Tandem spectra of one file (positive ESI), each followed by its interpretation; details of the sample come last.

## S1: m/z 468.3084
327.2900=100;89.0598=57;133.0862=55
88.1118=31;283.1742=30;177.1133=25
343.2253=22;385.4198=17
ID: Lipid: LPE 17:0 (C22H46NO7P, [M+H]+). Retention 3.8 min. Energy setting: 30.
Annotated peaks: 88.1118 C5H14N+; 89.0598 C4H9O2+; 133.0862 C6H13O3+

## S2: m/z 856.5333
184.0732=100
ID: Unassigned. Retention 3.9 min. Energy setting: 30.

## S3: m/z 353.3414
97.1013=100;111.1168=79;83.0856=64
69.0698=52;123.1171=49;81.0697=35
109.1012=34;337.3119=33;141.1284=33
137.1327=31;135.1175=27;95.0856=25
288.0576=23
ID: Ion C23H45O2+, likely [M+H]+ of C23H44O2; structure open. (p = 0.70). Retention 3.9 min. Energy setting: 30.
Annotated peaks: 69.0698 C5H9+; 81.0697 C6H9+; 83.0856 C6H11+; 95.0856 C7H11+; 97.1013 C7H13+; 109.1012 C8H13+; 111.1168 C8H15+; 123.1171 C9H15+; 135.1175 C10H15+; 137.1327 C10H17+

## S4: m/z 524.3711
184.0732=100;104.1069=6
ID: Ion formula C26H55NO7P+; adduct and structure open. Class: Glycerophospholipids. (p = 1.00). Retention 3.9 min. Energy setting: 30.
Annotated peaks: 104.1069 C5H14NO+; 184.0732 C5H15NO4P+

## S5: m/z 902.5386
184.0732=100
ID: No confident match or formula. Retention 3.9 min. Energy setting: 30.

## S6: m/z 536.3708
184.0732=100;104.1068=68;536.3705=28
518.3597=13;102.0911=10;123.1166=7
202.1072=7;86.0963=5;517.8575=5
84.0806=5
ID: Level 3: LPC 19:1 | C27H54NO7P | [M+H]+. Retention 3.9 min. Energy setting: 30.
Annotated peaks: 84.0806 C5H10N+; 86.0963 C5H12N+; 102.0911 C5H12NO+; 104.1068 C5H14NO+; 123.1166 C9H15+; 184.0732 C5H15NO4P+; 202.1072 C9H16NO4+; 518.3597 C27H53NO6P+; 536.3705 precursor

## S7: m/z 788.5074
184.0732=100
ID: No annotation. Retention 3.9 min. Energy setting: 30.

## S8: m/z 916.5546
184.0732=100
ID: Unknown. Retention 3.9 min. Energy setting: 30.

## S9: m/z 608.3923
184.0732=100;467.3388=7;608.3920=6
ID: Ion formula C30H59NO9P+; adduct and structure open. Class: Glycerophospholipids. (p = 0.96). Retention 3.9 min. Energy setting: 30.
Annotated peaks: 184.0732 C5H15NO4P+; 608.3920 precursor

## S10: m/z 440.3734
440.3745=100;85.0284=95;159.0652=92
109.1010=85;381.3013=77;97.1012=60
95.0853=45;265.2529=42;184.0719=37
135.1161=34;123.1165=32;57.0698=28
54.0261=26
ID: Formula only (level 4): ion C26H50NO4+; adduct uncertain. Retention 3.8 min. Energy setting: 30.
Annotated peaks: 57.0698 C4H9+; 85.0284 C4H5O2+; 95.0853 C7H11+; 97.1012 C7H13+; 109.1010 C8H13+; 123.1165 C9H15+; 135.1161 C10H15+; 159.0652 C7H11O4+; 184.0719 C9H12O4+•; 265.2529 C18H33O+; 440.3745 precursor

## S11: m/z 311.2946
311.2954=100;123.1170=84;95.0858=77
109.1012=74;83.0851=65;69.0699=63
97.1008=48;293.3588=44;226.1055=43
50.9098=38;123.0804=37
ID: Ion formula C20H39O2+; adduct and structure open. (p = 0.98). Retention 3.8 min. Energy setting: 30.
Annotated peaks: 69.0699 C5H9+; 83.0851 C6H11+; 95.0858 C7H11+; 97.1008 C7H13+; 109.1012 C8H13+; 123.0804 C8H11O+; 123.1170 C9H15+; 311.2954 precursor

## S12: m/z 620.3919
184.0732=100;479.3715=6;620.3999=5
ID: Ion formula C31H59NO9P+; adduct and structure open. Class: Glycerophospholipids. (p = 0.96). Retention 3.9 min. Energy setting: 30.
Annotated peaks: 184.0732 C5H15NO4P+; 479.3715 C29H51O5+

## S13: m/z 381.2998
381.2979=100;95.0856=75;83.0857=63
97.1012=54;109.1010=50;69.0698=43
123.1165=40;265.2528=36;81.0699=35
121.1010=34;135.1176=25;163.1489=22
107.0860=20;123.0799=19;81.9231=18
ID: Ion formula C23H41O4+; adduct and structure open. Class: Glycerolipids. (p = 1.00). Retention 3.8 min. Energy setting: 30.
Annotated peaks: 69.0698 C5H9+; 81.0699 C6H9+; 83.0857 C6H11+; 95.0856 C7H11+; 97.1012 C7H13+; 107.0860 C8H11+; 109.1010 C8H13+; 121.1010 C9H13+; 123.0799 C8H11O+; 123.1165 C9H15+; 135.1176 C10H15+; 163.1489 C12H19+; 265.2528 C18H33O+; 381.2979 precursor

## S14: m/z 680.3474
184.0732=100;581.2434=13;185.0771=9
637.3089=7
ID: No annotation. Retention 3.8 min. Energy setting: 30.

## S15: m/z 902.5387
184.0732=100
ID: No annotation. Retention 3.8 min. Energy setting: 30.

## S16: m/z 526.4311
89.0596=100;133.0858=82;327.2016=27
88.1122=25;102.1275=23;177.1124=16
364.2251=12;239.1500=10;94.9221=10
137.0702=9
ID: Ion formula C27H60NO8+; adduct and structure open. Class: Organooxygen compounds. (p = 0.99). Retention 3.9 min. Energy setting: 30.
Annotated peaks: 327.2016 C14H31O8+

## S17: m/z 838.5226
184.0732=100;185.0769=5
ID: No confident match or formula. Retention 3.8 min. Energy setting: 30.

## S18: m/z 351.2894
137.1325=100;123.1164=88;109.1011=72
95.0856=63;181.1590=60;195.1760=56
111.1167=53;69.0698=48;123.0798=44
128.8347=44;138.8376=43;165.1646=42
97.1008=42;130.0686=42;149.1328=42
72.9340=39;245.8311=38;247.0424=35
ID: Ion formula C22H39O3+; adduct and structure open. (p = 0.92). Retention 3.8 min. Energy setting: 30.
Annotated peaks: 69.0698 C5H9+; 95.0856 C7H11+; 97.1008 C7H13+; 109.1011 C8H13+; 111.1167 C8H15+; 123.0798 C8H11O+; 123.1164 C9H15+; 137.1325 C10H17+; 149.1328 C11H17+; 181.1590 C12H21O+
Candidates for C22H38O3 [M+H]+, with the chance of each: 17% 3-[(E)-octadec-1-enyl]oxolane-2,5-dione, CCCCCCCCCCCCCCCCC=CC1CC(=O)OC1=O; 6% 3-[(E)-octadec-2-enyl]oxolane-2,5-dione, CCCCCCCCCCCCCCCC=CCC1CC(=O)OC1=O; 6% Tornabeatin A, CCCCCCC=CCCCCCCCC=C1CC(C)(CO)OC1=O; 5% 3-(16-methylheptadec-10-enyl)oxolane-2,5-dione, CC(C)CCCCC=CCCCCCCCCCC1CC(=O)OC1=O; 66% none of these

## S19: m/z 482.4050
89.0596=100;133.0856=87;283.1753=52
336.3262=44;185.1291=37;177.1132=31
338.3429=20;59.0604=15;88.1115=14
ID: Ion formula C25H56NO7+; adduct and structure open. Class: Organooxygen compounds. (p = 0.98). Retention 3.9 min. Energy setting: 30.
Annotated peaks: 283.1753 C12H27O7+; 336.3262 C22H42NO+

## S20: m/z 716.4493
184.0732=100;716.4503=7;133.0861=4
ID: No confident match or formula. Retention 3.8 min. Energy setting: 30.

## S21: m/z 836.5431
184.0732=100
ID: Ion C46H79NO10P+, likely [M+H]+ of C46H78NO10P; structure open. Class: Glycerophospholipids. (p = 0.92). Retention 3.8 min. Energy setting: 30.
Annotated peaks: 184.0732 C5H15NO4P+

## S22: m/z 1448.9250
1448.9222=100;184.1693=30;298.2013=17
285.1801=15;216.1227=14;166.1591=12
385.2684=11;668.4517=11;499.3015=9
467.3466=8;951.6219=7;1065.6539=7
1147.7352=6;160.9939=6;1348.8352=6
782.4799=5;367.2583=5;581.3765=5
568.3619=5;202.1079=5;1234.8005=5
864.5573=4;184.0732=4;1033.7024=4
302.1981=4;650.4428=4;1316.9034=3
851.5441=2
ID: Unknown. Retention 3.8 min. Energy setting: 30.

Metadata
Organism: Caenorhabditis elegans
Instrument: Thermo Orbitrap ID-X Tribrid
Sample metadata: medium: NGM plates with OP50, 51 mM NaCl; material: whole worms (day 1 adults); method: positive mode lipidomics, C18; genotype: osm-8(dr170) ptr-23(dr180) double mutant; time: day 1 adult; chromatography: Reversed phase; Thermo Accucore Vanquish C18+ UHPLC (100 x 2.1mm, 1.5um)
Study: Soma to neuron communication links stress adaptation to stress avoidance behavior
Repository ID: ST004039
